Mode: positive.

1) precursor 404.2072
m/z 69.0351/3 83.0506/1 85.0300/1 93.0712/3 105.0709/29(C8H9+) 111.0453/2 119.0493/2 121.0657/29(C8H9O+) 129.0551/5(C6H9O3+) 147.0658/8(C6H11O4+) 263.0897/1 267.1237/18(C14H19O5+) 281.1034/4 369.1701/3 385.9563/1 387.1815/100(C22H27O6+ (NH3 lost)) 388.1861/4 404.2089/23(C22H30NO6+ (precursor))
-> Ion C22H30NO6+, likely [M+NH4]+ of C22H26O6; structure open. tR 0.5 min.
Ranked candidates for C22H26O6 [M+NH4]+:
- Cc1ccc(C2OC3COC(c4ccc(C)cc4)OC3C(C(O)CO)O2)cc1 47%
- Cc1cccc(C2OC3COC(c4cccc(C)c4)OC3C(C(O)CO)O2)c1 6%
- Cc1ccccc1C1OC2COC(c3ccccc3C)OC2C(C(O)CO)O1 5%
- Cc1ccc(C2OCC(C3OC(c4ccc(C)cc4)OC3C(O)CO)O2)cc1 4%
- other 38%

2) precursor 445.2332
m/z 59.0633/61 120.0924/1 135.0802/1 147.0632/1 165.0333/2 183.0419/4 194.1189/1 229.0025/9 263.0881/1 267.1227/9(C14H19O5+) 281.1022/2 283.1473/2 353.1254/1 369.1708/2 379.1090/2 387.1821/90(C22H27O6+ (C2H6N2 lost)) 388.1736/1 404.2079/16(C22H30NO6+ (C2H3N lost)) 418.2218/15(C23H32NO6+ (HCN lost)) 427.1936/1 435.1696/16 435.2414/7 445.2351/100(C24H33N2O6+ (precursor))
-> The ion is C24H33N2O6+. This ion alone may not settle the call. tR 0.5 min.

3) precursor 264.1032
m/z 55.0559/3 65.0413/4 91.0547/9(C7H7+) 101.0609/1 109.0743/3 115.0756/5(C6H11O2+) 117.0675/1 119.0580/3 123.0827/5 124.0529/1 129.0563/1 131.0858/2 133.0657/9(C9H9O+) 139.0178/3 143.0809/3 147.1148/1 155.0156/38(C7H7O2S+) 159.0760/1 207.0901/1 212.1340/2 220.0943/1 236.0896/3 236.1069/1 247.0787/100(C14H15O2S+ (NH3 lost)) 247.1051/3 247.1308/6 247.1824/3 247.1995/1
-> The ion is C14H18NO2S+. Class: Benzene and substituted derivatives. tR 0.6 min.

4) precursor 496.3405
m/z 125.0004/3 133.0647/1 184.0732/100(C5H15NO4P+) 231.1025/1 233.1169/1 249.1114/11(C14H17O4+) 283.1709/3 309.1718/2 313.2747/1 371.1982/23 409.3772/1 415.2095/1 416.2117/3 425.2306/2 437.3402/2 454.1725/7 454.2718/1 454.3064/2 454.3756/6 460.2642/3 460.3494/1 472.2776/4 478.3268/4 478.3506/1 489.2277/14 489.3125/3 496.3402/95(C24H51NO7P+ (precursor))
-> The ion is C24H51NO7P+. Class: Glycerophospholipids. tR 1.3 min.

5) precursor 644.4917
m/z 89.0609/2(C4H9O2+) 133.0859/6(C6H13O3+) 177.1115/4(C8H17O4+) 221.1382/1(C10H21O5+) 265.1648/1 309.1908/1 353.2206/1 371.2291/1 415.2534/1(C18H39O10+) 459.2801/22(C20H43O11+) 518.3251/2 535.2814/1 535.3445/1 561.3009/1 561.3956/5 577.3743/15 594.3104/4 627.4684/4(C32H67O11+ (NH3 lost)) 642.4423/1 644.4958/100(C32H70NO11+ (precursor))
-> Ion C32H70NO11+, likely [M+NH4]+ of C32H66O11; structure open. Class: Organooxygen compounds. tR 1.6 min.
Ranked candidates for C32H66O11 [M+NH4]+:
- CCCCCCCCCCCCOCCOCCOCCOCCOCCOCCOCCOCCOCCOCCO 24%
- CCCCCCCCCCC(C)OCCOCCOCCOCCOCCOCCOCCOCCOCCOCCO (in silico) 4%
- CC(C)CC(C)CC(CC(C)C)OCCOCCOCCOCCOCCOCCOCCOCCOCCOCCO 3%
- other 69%

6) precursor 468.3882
m/z 89.0611/8 133.0861/18 177.1122/10 195.1220/2 221.1392/1 239.1480/2 271.1538/1 282.2793/1 283.1756/77(C12H27O7+) 313.2744/5 389.1274/1 397.2984/1 414.3264/1 436.2855/1 445.1910/5 445.2930/4 445.3713/2 451.3629/23(C24H51O7+ (NH3 lost)) 454.1756/2 454.2920/9 468.3901/100(C24H54NO7+ (precursor))
-> Ion C24H54NO7+, likely [M+NH4]+ of C24H50O7; structure open. Class: Organooxygen compounds. tR 1.6 min.
Ranked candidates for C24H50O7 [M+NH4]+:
- Hexaethylene glycol monododecyl ether, CCCCCCCCCCCCOCCOCCOCCOCCOCCOCCO 45%
- CCCCCCCCCCC(C)OCCOCCOCCOCCOCCOCCO (in silico) 4%
- CCCCCCCC(CCCC)OCCOCCOCCOCCOCCOCCO 3%
- other 48%

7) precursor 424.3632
m/z 89.0614/11 133.0865/24 151.0972/3 155.0102/1 177.1124/7 195.1233/3 221.1392/1 239.1497/100(C10H23O6+) 314.3429/39(C20H44NO+) 407.2583/4 407.3378/46(C22H47O6+ (NH3 lost)) 424.3651/72(C22H50NO6+ (precursor))
-> The ion is C22H50NO6+. Class: Organooxygen compounds. tR 1.7 min.

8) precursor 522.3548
m/z 86.0996/1 104.1082/3(C5H14NO+) 125.0009/1 184.0740/33(C5H15NO4P+) 327.2027/10 339.2877/1 435.1756/1 495.3917/4 504.3392/6 505.2502/1 510.3546/4 512.3667/1 512.4161/26 515.1730/15 515.3778/1 515.4250/2 522.3557/100(C26H53NO7P+ (precursor))
-> lysophosphatidylcholine; LPC 18:1; C26H52NO7P; [M+H]+. The chain is known only by its carbons and double bonds. tR 1.7 min.

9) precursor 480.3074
m/z 124.9987/4 151.0934/2 167.9926/2 177.1136/8(C8H17O4+) 181.0267/2 184.0762/5 195.1231/78 240.0996/3 251.0501/7 271.1575/2 307.2046/2 308.3001/4 339.2880/34(C21H39O3+) 349.3091/2 363.3102/100 366.2549/3 380.2704/2 380.3395/46 419.2595/4 433.1536/4 438.1811/3 445.3383/3 450.3226/2 450.3579/3 450.4158/5 450.4381/4 462.2856/5 462.3036/6
-> Fragments are those of a lysophosphatidylethanolamine. Mass fits LPE 18:1, C23H46NO7P, as [M+H]+. The chain is known only by its carbons and double bonds. tR 1.8 min.

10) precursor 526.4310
m/z 89.0614/5 133.0867/14 177.1127/7 221.1387/2 239.1500/2 283.1754/2(C12H27O7+) 309.1931/1 327.2029/56(C14H31O8+) 509.1872/1 509.4067/11(C27H57O8+ (NH3 lost)) 524.7603/1 526.4326/100(C27H60NO8+ (precursor))
-> Ion C27H60NO8+, likely [M+NH4]+ of C27H56O8; structure open. Class: Organooxygen compounds. tR 1.9 min.

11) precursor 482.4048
m/z 89.0608/7 133.0861/15 177.1120/9 195.1214/3 221.1382/1 239.1494/4(C10H23O6+) 266.2846/1 282.2815/1 283.1752/70(C12H27O7+) 353.1885/1 421.3525/1 438.2974/4 438.3787/1 465.3784/22(C25H53O7+ (NH3 lost)) 480.8734/1 482.4045/100(C25H56NO7+ (precursor))
-> Ion C25H56NO7+, likely [M+NH4]+ of C25H52O7; structure open. Class: Organooxygen compounds. tR 1.9 min.
Ranked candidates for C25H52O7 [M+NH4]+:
- CCCCCCCCCCCCCOCCOCCOCCOCCOCCOCCO 22%
- CCCCCCCCCCCC(C)OCCOCCOCCOCCOCCOCCO (in silico) 10%
- other 68%

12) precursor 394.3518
m/z 89.0618/14 107.0712/2 133.0870/19 149.0248/12 151.0975/5(C6H15O4+) 167.0345/1 177.1132/6 195.1239/100(C8H19O5+) 279.1609/1 377.3278/64(C21H45O5+ (NH3 lost)) 386.4017/19 391.2837/5 394.3546/41(C21H48NO5+ (precursor))
-> Ion C21H48NO5+, likely [M+NH4]+ of C21H44O5; structure open. Class: Organooxygen compounds. tR 2.1 min.
Ranked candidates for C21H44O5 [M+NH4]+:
- 2-[2-[2-(2-tridecoxyethoxy)ethoxy]ethoxy]ethanol, CCCCCCCCCCCCCOCCOCCOCCOCCO 26%
- 2-[2-[2-[2-(11-methyldodecoxy)ethoxy]ethoxy]ethoxy]ethanol, CC(C)CCCCCCCCCCOCCOCCOCCOCCO 3%
- other 71%

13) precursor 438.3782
m/z 89.0616/12 133.0866/24 151.0966/3 177.1129/7 195.1233/4(C8H19O5+) 239.1500/100(C10H23O6+) 369.3000/3 377.3272/5(C21H45O5+ (C2H7NO lost)) 394.3524/3 397.2009/1 421.3535/66(C23H49O6+ (NH3 lost)) 428.3749/60 438.3798/89(C23H52NO6+ (precursor))
-> Ion C23H52NO6+, likely [M+NH4]+ of C23H48O6; structure open. Class: Organooxygen compounds. tR 2.2 min.
Ranked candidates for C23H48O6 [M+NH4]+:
- 2-[2-[2-[2-(2-tridecoxyethoxy)ethoxy]ethoxy]ethoxy]ethanol, CCCCCCCCCCCCCOCCOCCOCCOCCOCCO 20%
- CCCCCCCCCCCC(C)OCCOCCOCCOCCOCCO (in silico) 8%
- CC(C)CC(C)CCCC(C)CCOCCOCCOCCOCCOCCO 3%
- other 69%

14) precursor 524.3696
m/z 104.1078/2(C5H14NO+) 124.9996/1 184.0732/24(C5H15NO4P+) 198.0884/5(C6H17NO4P+) 217.0981/1 235.1086/2(C10H20O4P+) 281.0681/2 313.2045/1 327.2880/1 331.2172/1 333.2977/1 341.3024/1 350.3268/1 377.2696/1 377.3179/1 487.2367/10 487.3575/13 506.3553/7 522.7090/1 524.3699/100(C26H55NO7P+ (precursor))
-> LPC 18:0, C26H54NO7P, [M+H]+; lysophosphatidylcholine by its class-specific fragments. tR 2.2 min.

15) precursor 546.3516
m/z 104.1075/3(C5H14NO+) 133.0861/1 146.9820/2(C2H5NaO4P+) 177.1126/1 327.2017/9 341.3063/3(C21H41O3+) 443.2548/1 487.2797/35(C23H45NaO7P+ (C3H9N lost)) 523.4165/2 540.4472/25 544.6171/1 546.3551/100(C26H54NNaO7P+ (precursor))
-> Ion C26H54NNaO7P+, likely [M+Na]+ of C26H54NO7P; structure open. Class: Glycerophospholipids. tR 2.3 min.

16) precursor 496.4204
m/z 89.0614/7 133.0869/15 149.0244/4 177.1127/9 195.1223/2 221.1393/1 239.1490/2 279.1591/1 283.1756/69(C12H27O7+) 391.2839/4 396.2599/1 479.3947/19(C26H55O7+ (NH3 lost)) 494.8448/1 496.4214/100(C26H58NO7+ (precursor))
-> Ion C26H58NO7+, likely [M+NH4]+ of C26H54O7; structure open. Class: Organooxygen compounds. tR 2.4 min.
Ranked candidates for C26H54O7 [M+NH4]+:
- 3,6,9,12,15,18-Hexaoxadotriacontan-1-ol, CCCCCCCCCCCCCCOCCOCCOCCOCCOCCOCCO 30%
- CCCCCCCCCCCCC(C)OCCOCCOCCOCCOCCOCCO (in silico) 7%
- other 63%

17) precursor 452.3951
m/z 89.0614/10 133.0864/23 151.0961/3 177.1124/7 195.1228/3 239.1494/100(C10H23O6+) 256.2640/2 337.2171/1 397.2926/11 435.3691/37(C24H51O6+ (NH3 lost)) 452.3947/83(C24H54NO6+ (precursor))
-> Ion C24H54NO6+, likely [M+NH4]+ of C24H50O6; structure open. Class: Organooxygen compounds. tR 2.5 min.
Ranked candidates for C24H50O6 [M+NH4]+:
- CCCCCCCCCCCCCCOCCOCCOCCOCCOCCO 43%
- CCCCCCCCCCCCC(C)OCCOCCOCCOCCOCCO (in silico) 5%
- other 52%

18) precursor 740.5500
m/z 59.0632/1 133.0859/1(C6H13O3+) 177.1110/1 303.2902/12(C18H39O3+) 309.2801/25(C20H37O2+) 320.2050/1 320.3182/3 353.3065/1(C22H41O3+) 441.3656/1 552.1548/1 625.5089/1 723.3734/1 723.5277/9(C38H75O12+ (NH3 lost)) 738.1708/1 740.5500/100(C38H78NO12+ (precursor))
-> Ion C38H78NO12+, likely [M+NH4]+ of C38H74O12; structure open. Class: Fatty Acyls. tR 2.8 min.
Ranked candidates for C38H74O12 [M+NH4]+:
- CCCCCCCCC=CCCCCCCCC(=O)OCCOCCOCCOCCOCCOCCOCCOCCOCCOCCO (in silico) 19%
- other 81%

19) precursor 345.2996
m/z 57.0729/4 71.0877/3 81.0719/1 83.0876/1 85.1021/2 95.0872/1 109.1021/1 123.1176/2 137.1330/1 235.2404/2 253.2539/24(C17H33O+ (C3H8O3 lost)) 271.2650/5(C17H35O2+ (C3H6O2 lost)) 285.1671/2 326.2538/1 327.2891/100(C20H39O3+ (H2O lost)) 328.0817/7 345.3011/26(C20H41O4+ (precursor))
-> The ion is C20H41O4+. Class: Glycerolipids. tR 3.2 min.

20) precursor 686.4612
m/z 113.1329/2 149.0238/48(C8H5O3+) 165.0902/5 167.0336/12(C8H7O4+) 189.0913/2 191.1069/14(C12H15O2+) 205.0863/12(C12H13O3+) 207.0980/3 209.1157/3 211.0972/3 235.0970/6(C13H15O4+) 253.1064/9(C13H17O5+) 261.1462/3 271.1195/15(C13H19O6+) 279.1592/43(C16H23O4+) 389.2681/2 391.2843/100(C24H39O4+) 391.3612/2 426.3038/7(C27H40NO3+) 426.3546/2 453.3097/5 470.2663/3 470.3345/15 505.3970/3 523.3981/22 540.3526/2 540.4281/39(C31H58NO6+) 651.4735/2
-> The ion is C40H64NO8+. This ion alone may not settle the call. tR 3.5 min.

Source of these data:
Source: Mus musculus
This injection: material: retinal tissue; time: 1 year old; genotype: ABCA1/ABCG1 double knockout, macrophage specific (LysM Cre); method: QTOF positive mode; sex: female
Data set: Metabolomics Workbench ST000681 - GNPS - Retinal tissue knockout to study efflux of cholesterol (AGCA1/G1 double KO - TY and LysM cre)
